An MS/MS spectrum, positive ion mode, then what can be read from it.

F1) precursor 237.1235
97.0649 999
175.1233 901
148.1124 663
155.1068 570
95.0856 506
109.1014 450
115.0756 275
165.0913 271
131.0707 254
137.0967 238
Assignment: Ion formula probably C12H17N2O3+. Retention time: 48 s.
Peaks:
- m/z 175.1233 C11H15N2+ (loss of CH2O3)
- m/z 165.0913 C10H13O2+ (loss of C2H4N2O)
- m/z 155.1068 C9H15O2+ (loss of C3H2N2O)
- m/z 148.1124 C10H14N+ (loss of C2H3NO3)
- m/z 131.0707 C6H11O3+ (loss of C6H6N2)
- m/z 115.0756 C6H11O2+ (loss of C6H6N2O)
- m/z 109.1014 C8H13+ (loss of C4H4N2O3)
- m/z 97.0649 C6H9O+ (loss of C6H8N2O2)
- m/z 95.0856 C7H11+ (loss of C5H6N2O3)

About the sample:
Species: Mus musculus
Mass spectrometer: Q Exactive
Material: feces
Treatment: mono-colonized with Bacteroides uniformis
Data set: Mono-Colonized GF Reporter Mice
